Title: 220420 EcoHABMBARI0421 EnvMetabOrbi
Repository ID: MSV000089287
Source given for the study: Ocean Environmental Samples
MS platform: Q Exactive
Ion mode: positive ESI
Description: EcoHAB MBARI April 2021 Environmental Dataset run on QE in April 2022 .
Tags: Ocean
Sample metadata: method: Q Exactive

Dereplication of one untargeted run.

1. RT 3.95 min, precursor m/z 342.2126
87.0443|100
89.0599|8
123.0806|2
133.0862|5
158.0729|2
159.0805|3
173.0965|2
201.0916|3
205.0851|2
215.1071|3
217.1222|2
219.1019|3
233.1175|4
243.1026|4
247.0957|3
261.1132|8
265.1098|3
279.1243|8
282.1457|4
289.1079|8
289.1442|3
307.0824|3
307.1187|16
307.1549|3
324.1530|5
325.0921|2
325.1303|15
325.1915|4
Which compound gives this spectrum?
Ion C14H32NO8+, likely [M+NH4]+ of C14H28O8; structure open.
Fragment ions: 87.0443 C4H7O2+ | 89.0599 C4H9O2+ | 133.0862 C6H13O3+

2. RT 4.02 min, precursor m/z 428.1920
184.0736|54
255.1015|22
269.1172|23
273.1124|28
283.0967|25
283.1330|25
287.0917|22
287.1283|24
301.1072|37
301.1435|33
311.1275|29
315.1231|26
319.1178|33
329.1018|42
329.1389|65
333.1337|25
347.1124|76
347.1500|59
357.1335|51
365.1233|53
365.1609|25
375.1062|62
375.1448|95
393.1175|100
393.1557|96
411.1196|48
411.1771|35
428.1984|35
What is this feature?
Not annotated.

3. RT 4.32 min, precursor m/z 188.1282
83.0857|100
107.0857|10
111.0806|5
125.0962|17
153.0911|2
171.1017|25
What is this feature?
Ion C9H18NO3+, likely [M+NH4]+ of C9H14O3; structure open.
Fragment ions: 83.0857 C6H11+ loss of C3H7NO3 | 107.0857 C8H11+ loss of CH7NO3 | 111.0806 C7H11O+ loss of C2H7NO2 | 125.0962 C8H13O+ loss of CH5NO2 | 171.1017 C9H15O3+ loss of NH3

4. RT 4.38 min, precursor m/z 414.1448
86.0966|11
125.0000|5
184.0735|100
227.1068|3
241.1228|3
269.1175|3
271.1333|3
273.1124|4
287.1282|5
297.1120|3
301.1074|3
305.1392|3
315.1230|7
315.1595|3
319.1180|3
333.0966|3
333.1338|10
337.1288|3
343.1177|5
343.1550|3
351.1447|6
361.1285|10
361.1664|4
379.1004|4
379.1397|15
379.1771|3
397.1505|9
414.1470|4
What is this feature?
No annotation.

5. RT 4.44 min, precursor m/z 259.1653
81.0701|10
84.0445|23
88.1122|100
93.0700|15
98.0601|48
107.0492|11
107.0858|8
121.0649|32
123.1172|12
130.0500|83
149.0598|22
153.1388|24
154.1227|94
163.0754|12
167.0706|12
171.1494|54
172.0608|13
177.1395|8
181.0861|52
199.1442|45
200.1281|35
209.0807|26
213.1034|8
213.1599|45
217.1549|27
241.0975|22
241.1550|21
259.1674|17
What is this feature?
Ion C12H23N2O4+, likely [M+H]+ of C12H22N2O4; structure open. Likely class: Carboxylic acids and derivatives.
Structure candidates for C12H22N2O4 [M+H]+, most likely first: CCCCCNC(=O)CCC(NC(C)=O)C(=O)O (in silico) (0.09) | CC(=O)NC(CCC(=O)NCCC(C)C)C(=O)O (in silico) (0.04) | none of these (0.87)
Fragment ions: 81.0701 C6H9+ loss of C6H14N2O4 | 84.0445 C4H6NO+ loss of C8H17NO3 | 88.1122 C5H14N+ loss of C7H9NO4 | 93.0700 C7H9+ loss of C5H14N2O4 | 98.0601 C5H8NO+ loss of C7H15NO3 | 107.0492 C7H7O+ loss of C5H16N2O3 | 107.0858 C8H11+ loss of C4H12N2O4 | 121.0649 C8H9O+ loss of C4H14N2O3 | 123.1172 C9H15+ loss of C3H8N2O4 | 130.0500 C5H8NO3+ loss of C7H15NO | 149.0598 C9H9O2+ loss of C3H14N2O2 | 153.1388 C9H17N2+ loss of C3H6O4 | 154.1227 C9H16NO+ loss of C3H7NO3 | 163.0754 C10H11O2+ loss of C2H12N2O2 | 167.0706 C9H11O3+ loss of C3H12N2O | 171.1494 C9H19N2O+ loss of C3H4O3 | 172.0608 C7H10NO4+ loss of C5H13N | 177.1395 C11H17N2+ loss of CH6O4 | 181.0861 C10H13O3+ loss of C2H10N2O | 199.1442 C10H19N2O2+ loss of C2H4O2 | 200.1281 C10H18NO3+ loss of C2H5NO | 213.1599 C11H21N2O2+ loss of CH2O2 | 217.1549 C10H21N2O3+ loss of C2H2O | 241.1550 C12H21N2O3+ loss of H2O | 259.1674 precursor

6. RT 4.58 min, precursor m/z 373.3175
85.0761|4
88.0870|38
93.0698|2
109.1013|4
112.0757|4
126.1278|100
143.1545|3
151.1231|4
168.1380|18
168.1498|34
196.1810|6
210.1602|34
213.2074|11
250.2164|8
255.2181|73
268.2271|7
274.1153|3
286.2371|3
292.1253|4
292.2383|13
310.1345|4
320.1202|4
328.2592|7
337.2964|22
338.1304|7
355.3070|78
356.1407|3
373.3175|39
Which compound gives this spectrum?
Formula C19H40N4O3 ([M+H]+), rings plus double bonds: 2. No structure assigned.
Fragment ions: 88.0870 C3H10N3+ | 109.1013 C8H13+ | 112.0757 C6H10NO+ | 126.1278 C8H16N+ | 151.1231 C9H15N2+ | 168.1380 C10H18NO+ | 168.1498 C9H18N3+ | 196.1810 C11H22N3+ loss of C8H19NO3 | 213.2074 C11H25N4+ loss of C8H16O3 | 250.2164 C16H28NO+ loss of C3H13N3O2 | 255.2181 C13H27N4O+ loss of C6H14O2 | 268.2271 C16H30NO2+ loss of C3H11N3O | 292.2383 C17H30N3O+ loss of C2H11NO2 | 328.2592 C17H34N3O3+ loss of C2H7N | 337.2964 C19H37N4O+ loss of 2 H2O | 355.3070 C19H39N4O2+ loss of H2O | 373.3175 precursor

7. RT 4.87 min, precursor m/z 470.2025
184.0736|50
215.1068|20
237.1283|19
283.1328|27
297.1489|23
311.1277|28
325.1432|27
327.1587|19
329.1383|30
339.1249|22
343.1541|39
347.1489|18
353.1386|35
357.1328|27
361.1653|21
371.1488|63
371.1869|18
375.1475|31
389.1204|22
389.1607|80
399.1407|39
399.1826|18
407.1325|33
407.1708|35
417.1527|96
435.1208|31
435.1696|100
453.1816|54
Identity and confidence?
No confident match or formula.

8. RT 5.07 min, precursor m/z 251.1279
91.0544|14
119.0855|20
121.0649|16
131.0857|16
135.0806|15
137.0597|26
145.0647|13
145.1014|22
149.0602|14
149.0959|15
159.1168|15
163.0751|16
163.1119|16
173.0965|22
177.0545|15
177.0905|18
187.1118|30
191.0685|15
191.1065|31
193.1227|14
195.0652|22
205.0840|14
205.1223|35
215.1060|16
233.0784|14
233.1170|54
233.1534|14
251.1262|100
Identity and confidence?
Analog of Damsin (C=C1C(=O)OC2C1CCC(C)C1CCC(=O)C12C); mass difference +1.9793, +O -CH2. Ion C14H19O4+, neutral C14H18O4. The link is tentative.
Fragment ions: 91.0544 C7H7+ loss of C7H12O4 | 119.0855 C9H11+ loss of C5H8O4 | 121.0649 C8H9O+ loss of C6H10O3 | 131.0857 C10H11+ loss of C4H8O4 | 135.0806 C9H11O+ loss of C5H8O3 | 137.0597 C8H9O2+ loss of C6H10O2 | 145.0647 C10H9O+ loss of C4H10O3 | 145.1014 C11H13+ loss of C3H6O4 | 149.0602 C9H9O2+ loss of C5H10O2 | 149.0959 C10H13O+ loss of C4H6O3 | 159.1168 C12H15+ loss of C2H4O4 | 163.0751 C10H11O2+ loss of C4H8O2 | 163.1119 C11H15O+ loss of C3H4O3 | 173.0965 C12H13O+ loss of C2H6O3 | 177.0545 C10H9O3+ loss of C4H10O | 177.0905 C11H13O2+ loss of C3H6O2 | 187.1118 C13H15O+ loss of CH2O2 + H2O | 191.1065 C12H15O2+ loss of C2H4O2 | 205.1223 C13H17O2+ loss of CH2O2 | 215.1060 C14H15O2+ loss of 2 H2O | 233.1170 C14H17O3+ loss of H2O | 251.1262 precursor

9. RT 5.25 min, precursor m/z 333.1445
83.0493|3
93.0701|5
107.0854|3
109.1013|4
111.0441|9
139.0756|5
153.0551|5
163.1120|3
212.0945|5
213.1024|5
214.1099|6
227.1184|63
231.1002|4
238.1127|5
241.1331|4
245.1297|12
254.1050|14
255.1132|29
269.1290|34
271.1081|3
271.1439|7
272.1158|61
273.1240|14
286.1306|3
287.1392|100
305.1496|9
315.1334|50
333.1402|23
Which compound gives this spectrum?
Ion C17H21N2O5+, likely [M+H]+ of C17H20N2O5; structure open.
Fragment ions: 93.0701 C7H9+ | 111.0441 C6H7O2+ | 139.0756 C8H11O2+ loss of C9H10N2O3 | 153.0551 C8H9O3+ loss of C9H12N2O2 | 213.1024 C13H13N2O+ loss of C4H8O4 | 227.1184 C14H15N2O+ loss of C3H6O4 | 241.1331 C15H17N2O+ loss of C2H4O4 | 254.1050 C15H14N2O2+• | 255.1132 C15H15N2O2+ loss of C2H6O3 | 269.1290 C16H17N2O2+ loss of CH2O2 + H2O | 271.1439 C16H19N2O2+ loss of CH2O3 | 272.1158 C15H16N2O3+• | 273.1240 C15H17N2O3+ loss of C2H4O2 | 287.1392 C16H19N2O3+ loss of CH2O2 | 305.1496 C16H21N2O4+ loss of CO | 315.1334 C17H19N2O4+ loss of H2O

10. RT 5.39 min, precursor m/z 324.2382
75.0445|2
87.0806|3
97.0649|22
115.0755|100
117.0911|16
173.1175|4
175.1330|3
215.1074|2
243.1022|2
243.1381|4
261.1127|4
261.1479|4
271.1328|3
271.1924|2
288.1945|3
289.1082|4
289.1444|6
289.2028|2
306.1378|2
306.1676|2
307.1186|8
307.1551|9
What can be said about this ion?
Ion C15H34NO6+, likely [M+NH4]+ of C15H30O6; structure open.
Fragment ions: 97.0649 C6H9O+ | 115.0755 C6H11O2+ | 117.0911 C6H13O2+ | 173.1175 C9H17O3+ loss of C6H17NO3

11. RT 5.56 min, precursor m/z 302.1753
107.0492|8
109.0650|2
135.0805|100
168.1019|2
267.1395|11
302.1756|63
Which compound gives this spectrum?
Ion formula C18H24NO3+; adduct and structure open.
Fragment ions: 107.0492 C7H7O+ loss of C11H17NO2 | 135.0805 C9H11O+ loss of C9H13NO2 | 302.1756 precursor

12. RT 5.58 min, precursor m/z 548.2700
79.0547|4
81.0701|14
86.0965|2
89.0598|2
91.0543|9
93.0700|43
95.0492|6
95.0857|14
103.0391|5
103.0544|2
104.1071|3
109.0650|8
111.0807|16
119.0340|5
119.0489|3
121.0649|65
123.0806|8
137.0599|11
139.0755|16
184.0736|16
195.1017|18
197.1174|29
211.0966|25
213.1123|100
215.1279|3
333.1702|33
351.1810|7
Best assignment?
Ion C25H42NO12+, likely [M+NH4]+ of C25H38O12; structure open.
Fragment ions: 79.0547 C6H7+ | 81.0701 C6H9+ | 91.0543 C7H7+ | 93.0700 C7H9+ | 95.0492 C6H7O+ | 95.0857 C7H11+ | 103.0391 C4H7O3+ | 109.0650 C7H9O+ | 111.0807 C7H11O+ | 119.0340 C4H7O4+ | 121.0649 C8H9O+ | 123.0806 C8H11O+ | 137.0599 C8H9O2+ | 139.0755 C8H11O2+ | 184.0736 C9H12O4+• | 195.1017 C11H15O3+ | 197.1174 C11H17O3+ | 211.0966 C11H15O4+ | 213.1123 C11H17O4+ | 351.1810 C19H27O6+ loss of C6H15NO6

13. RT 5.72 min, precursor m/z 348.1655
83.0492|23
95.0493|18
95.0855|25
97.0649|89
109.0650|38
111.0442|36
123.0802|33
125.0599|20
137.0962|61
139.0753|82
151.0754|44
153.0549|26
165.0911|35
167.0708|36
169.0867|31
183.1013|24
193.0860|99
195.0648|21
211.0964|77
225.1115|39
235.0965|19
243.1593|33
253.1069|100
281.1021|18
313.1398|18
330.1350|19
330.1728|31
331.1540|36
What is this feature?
Ion C15H26NO8+, likely [M+NH4]+ of C15H22O8; structure open.
Fragment ions: 83.0492 C5H7O+ | 95.0493 C6H7O+ | 95.0855 C7H11+ | 97.0649 C6H9O+ | 109.0650 C7H9O+ | 111.0442 C6H7O2+ | 123.0802 C8H11O+ | 125.0599 C7H9O2+ | 137.0962 C9H13O+ | 139.0753 C8H11O2+ | 151.0754 C9H11O2+ loss of C6H15NO6 | 153.0549 C8H9O3+ loss of C7H17NO5 | 165.0911 C10H13O2+ loss of C5H13NO6 | 167.0708 C9H11O3+ loss of C6H15NO5 | 169.0867 C9H13O3+ loss of C6H13NO5 | 183.1013 C10H15O3+ loss of C5H11NO5 | 211.0964 C11H15O4+ loss of C4H11NO4 | 225.1115 C12H17O4+ loss of C3H9NO4 | 235.0965 C13H15O4+ loss of C2H11NO4 | 243.1593 C13H23O4+ loss of C2H3NO4 | 253.1069 C13H17O5+ loss of C2H9NO3 | 281.1021 C14H17O6+ loss of CH9NO2

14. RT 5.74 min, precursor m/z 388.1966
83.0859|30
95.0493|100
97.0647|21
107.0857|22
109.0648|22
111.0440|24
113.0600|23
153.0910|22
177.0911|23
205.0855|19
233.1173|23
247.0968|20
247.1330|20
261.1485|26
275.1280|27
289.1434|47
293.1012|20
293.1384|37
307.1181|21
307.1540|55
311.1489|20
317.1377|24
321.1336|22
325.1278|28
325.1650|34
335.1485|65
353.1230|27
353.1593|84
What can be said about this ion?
Ion C18H30NO8+, likely [M+NH4]+ of C18H26O8; structure open.
Fragment ions: 83.0859 C6H11+ | 95.0493 C6H7O+ | 97.0647 C6H9O+ | 107.0857 C8H11+ | 109.0648 C7H9O+ | 111.0440 C6H7O2+ | 113.0600 C6H9O2+ | 153.0910 C9H13O2+ | 177.0911 C11H13O2+ | 205.0855 C12H13O3+ loss of C6H17NO5 | 247.1330 C15H19O3+ loss of C3H11NO5 | 261.1485 C16H21O3+ loss of C2H9NO5 | 275.1280 C16H19O4+ loss of C2H11NO4 | 289.1434 C17H21O4+ loss of CH9NO4 | 293.1384 C16H21O5+ loss of C2H9NO3 | 307.1181 C16H19O6+ loss of C2H11NO2 | 307.1540 C17H23O5+ loss of CH7NO3 | 311.1489 C16H23O6+ loss of C2H7NO2 | 317.1377 C18H21O5+ loss of H9NO3 | 321.1336 C17H21O6+ loss of CH9NO2 | 325.1278 C16H21O7+ loss of C2H9NO | 325.1650 C17H25O6+ loss of CH5NO2 | 335.1485 C18H23O6+ loss of 2 H2O + NH3 | 353.1593 C18H25O7+ loss of H2O + NH3

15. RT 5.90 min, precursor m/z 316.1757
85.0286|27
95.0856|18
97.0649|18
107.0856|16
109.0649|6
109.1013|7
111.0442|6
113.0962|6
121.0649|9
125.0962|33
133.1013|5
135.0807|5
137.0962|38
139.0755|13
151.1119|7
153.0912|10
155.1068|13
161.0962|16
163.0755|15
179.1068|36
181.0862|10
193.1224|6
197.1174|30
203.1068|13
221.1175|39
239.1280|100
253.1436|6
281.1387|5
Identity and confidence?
Ion formula C15H26NO6+; adduct and structure open.
Fragment ions: 85.0286 C4H5O2+ | 95.0856 C7H11+ | 97.0649 C6H9O+ | 107.0856 C8H11+ | 109.0649 C7H9O+ | 109.1013 C8H13+ | 111.0442 C6H7O2+ | 113.0962 C7H13O+ | 121.0649 C8H9O+ loss of C7H17NO5 | 125.0962 C8H13O+ loss of C7H13NO5 | 133.1013 C10H13+ loss of C5H13NO6 | 135.0807 C9H11O+ loss of C6H15NO5 | 137.0962 C9H13O+ loss of C6H13NO5 | 139.0755 C8H11O2+ loss of C7H15NO4 | 151.1119 C10H15O+ loss of C5H11NO5 | 153.0912 C9H13O2+ loss of C6H13NO4 | 155.1068 C9H15O2+ loss of C6H11NO4 | 161.0962 C11H13O+ loss of C4H13NO5 | 163.0755 C10H11O2+ loss of C5H15NO4 | 179.1068 C11H15O2+ loss of C4H11NO4 | 181.0862 C10H13O3+ loss of C5H13NO3 | 193.1224 C12H17O2+ loss of C3H9NO4 | 197.1174 C11H17O3+ loss of C4H9NO3 | 203.1068 C13H15O2+ loss of C2H11NO4 | 221.1175 C13H17O3+ loss of C2H9NO3 | 239.1280 C13H19O4+ loss of C2H7NO2 | 253.1436 C14H21O4+ loss of CH5NO2 | 281.1387 C15H21O5+ loss of H2O + NH3

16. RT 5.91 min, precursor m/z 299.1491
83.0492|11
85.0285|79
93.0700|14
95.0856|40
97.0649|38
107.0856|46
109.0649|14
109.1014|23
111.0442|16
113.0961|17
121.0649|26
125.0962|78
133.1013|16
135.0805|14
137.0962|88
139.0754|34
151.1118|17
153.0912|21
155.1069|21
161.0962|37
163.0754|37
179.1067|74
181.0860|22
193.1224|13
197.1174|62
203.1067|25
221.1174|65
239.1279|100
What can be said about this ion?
Ion C15H23O6+, likely [M+H]+ of C15H22O6; structure open.
Fragment ions: 83.0492 C5H7O+ | 85.0285 C4H5O2+ | 93.0700 C7H9+ | 95.0856 C7H11+ | 97.0649 C6H9O+ | 107.0856 C8H11+ loss of C7H12O6 | 109.0649 C7H9O+ loss of C8H14O5 | 109.1014 C8H13+ loss of C7H10O6 | 111.0442 C6H7O2+ loss of C9H16O4 | 113.0961 C7H13O+ loss of C8H10O5 | 121.0649 C8H9O+ loss of C7H14O5 | 125.0962 C8H13O+ loss of C7H10O5 | 133.1013 C10H13+ loss of C5H10O6 | 135.0805 C9H11O+ loss of C6H12O5 | 137.0962 C9H13O+ loss of C6H10O5 | 139.0754 C8H11O2+ loss of C7H12O4 | 151.1118 C10H15O+ loss of C5H8O5 | 153.0912 C9H13O2+ loss of C6H10O4 | 155.1069 C9H15O2+ loss of C6H8O4 | 161.0962 C11H13O+ loss of C4H10O5 | 163.0754 C10H11O2+ loss of C5H12O4 | 179.1067 C11H15O2+ loss of C4H8O4 | 181.0860 C10H13O3+ loss of C5H10O3 | 193.1224 C12H17O2+ loss of C3H6O4 | 197.1174 C11H17O3+ loss of C4H6O3 | 203.1067 C13H15O2+ loss of C2H8O4 | 221.1174 C13H17O3+ loss of C2H6O3 | 239.1279 C13H19O4+ loss of C2H4O2

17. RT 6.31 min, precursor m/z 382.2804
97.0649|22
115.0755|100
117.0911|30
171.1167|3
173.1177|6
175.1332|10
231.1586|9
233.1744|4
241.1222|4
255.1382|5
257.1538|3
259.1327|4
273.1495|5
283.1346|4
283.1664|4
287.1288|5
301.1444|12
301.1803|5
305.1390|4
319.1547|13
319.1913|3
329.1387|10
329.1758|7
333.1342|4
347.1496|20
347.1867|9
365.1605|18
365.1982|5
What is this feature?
Ion C18H40NO7+, likely [M+NH4]+ of C18H36O7; structure open.
Fragment ions: 97.0649 C6H9O+ | 115.0755 C6H11O2+ | 117.0911 C6H13O2+ | 173.1177 C9H17O3+ | 175.1332 C9H19O3+

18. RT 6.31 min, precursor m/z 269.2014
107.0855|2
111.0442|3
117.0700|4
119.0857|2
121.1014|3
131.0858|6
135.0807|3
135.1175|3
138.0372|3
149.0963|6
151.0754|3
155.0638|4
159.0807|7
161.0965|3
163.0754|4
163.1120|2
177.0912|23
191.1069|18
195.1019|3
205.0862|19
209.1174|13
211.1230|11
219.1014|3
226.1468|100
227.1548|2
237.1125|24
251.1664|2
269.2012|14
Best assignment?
Ion C18H25N2+, likely [M+H]+ of C18H24N2; structure open.
Structure candidates for C18H24N2 [M+H]+, most likely first: N-propan-2-yl-4-[4-(propan-2-ylamino)phenyl]aniline, CC(C)Nc1ccc(-c2ccc(NC(C)C)cc2)cc1 (0.47) | 1-N-phenyl-4-N,4-N-di(propan-2-yl)benzene-1,4-diamine, CC(C)N(c1ccc(Nc2ccccc2)cc1)C(C)C (0.07) | 4-N-phenyl-1-N,4-N-di(propan-2-yl)benzene-1,4-diamine, CC(C)Nc1ccc(N(c2ccccc2)C(C)C)cc1 (0.03) | none of these (0.43)
Fragment ions: 131.0858 C10H11+ loss of C8H14N2 | 211.1230 C14H15N2+ loss of C4H10 | 226.1468 C15H18N2+• | 269.2012 precursor

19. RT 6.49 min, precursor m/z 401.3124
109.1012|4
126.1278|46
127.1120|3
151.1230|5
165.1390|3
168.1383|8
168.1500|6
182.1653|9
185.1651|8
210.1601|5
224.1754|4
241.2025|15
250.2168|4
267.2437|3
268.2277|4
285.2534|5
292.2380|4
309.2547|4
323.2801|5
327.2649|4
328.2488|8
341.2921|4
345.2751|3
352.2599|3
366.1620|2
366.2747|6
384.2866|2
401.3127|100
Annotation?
Ion C20H41N4O4+, likely [M+H]+ of C20H40N4O4; structure open.
Fragment ions: 109.1012 C8H13+ | 126.1278 C8H16N+ | 127.1120 C8H15O+ | 151.1230 C9H15N2+ | 165.1390 C10H17N2+ | 168.1383 C10H18NO+ | 168.1500 C9H18N3+ | 182.1653 C10H20N3+ | 185.1651 C10H21N2O+ | 210.1601 C11H20N3O+ loss of C9H21NO3 | 224.1754 C12H22N3O+ loss of C8H19NO3 | 241.2025 C12H25N4O+ loss of C8H16O3 | 250.2168 C16H28NO+ loss of C4H13N3O3 | 267.2437 C16H31N2O+ loss of C4H10N2O3 | 268.2277 C16H30NO2+ loss of C4H11N3O2 | 285.2534 C16H33N2O2+ loss of C4H8N2O2 | 292.2380 C17H30N3O+ loss of C3H11NO3 | 309.2547 C18H33N2O2+ loss of C2H8N2O2 | 323.2801 C18H35N4O+ loss of C2H6O3 | 327.2649 C18H35N2O3+ loss of C2H6N2O | 328.2488 C18H34NO4+ loss of C2H7N3 | 341.2921 C18H37N4O2+ loss of C2H4O2 | 345.2751 C18H37N2O4+ loss of C2H4N2 | 352.2599 C19H34N3O3+ loss of CH7NO | 366.2747 C20H36N3O3+ loss of H2O + NH3 | 384.2866 C20H38N3O4+ loss of NH3 | 401.3127 precursor

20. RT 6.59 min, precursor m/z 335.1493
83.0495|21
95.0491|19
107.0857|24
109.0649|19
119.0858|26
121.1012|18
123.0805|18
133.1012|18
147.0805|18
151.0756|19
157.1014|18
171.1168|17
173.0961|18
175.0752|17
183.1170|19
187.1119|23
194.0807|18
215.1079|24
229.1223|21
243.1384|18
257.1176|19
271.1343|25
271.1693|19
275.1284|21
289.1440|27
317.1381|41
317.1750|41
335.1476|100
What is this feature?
Ion formula C18H23O6+; adduct and structure open.
Fragment ions: 83.0495 C5H7O+ | 95.0491 C6H7O+ | 107.0857 C8H11+ | 109.0649 C7H9O+ | 119.0858 C9H11+ | 121.1012 C9H13+ | 123.0805 C8H11O+ | 133.1012 C10H13+ | 147.0805 C10H11O+ loss of C8H12O5 | 151.0756 C9H11O2+ loss of C9H12O4 | 157.1014 C12H13+ loss of C6H10O6 | 171.1168 C13H15+ loss of C5H8O6 | 173.0961 C12H13O+ loss of C6H10O5 | 175.0752 C11H11O2+ loss of C7H12O4 | 183.1170 C14H15+ loss of C4H8O6 | 187.1119 C13H15O+ loss of C5H8O5 | 229.1223 C15H17O2+ loss of C3H6O4 | 243.1384 C16H19O2+ loss of C2H4O4 | 257.1176 C16H17O3+ loss of C2H6O3 | 275.1284 C16H19O4+ loss of C2H4O2 | 289.1440 C17H21O4+ loss of CH2O2 | 317.1381 C18H21O5+ loss of H2O | 335.1476 precursor
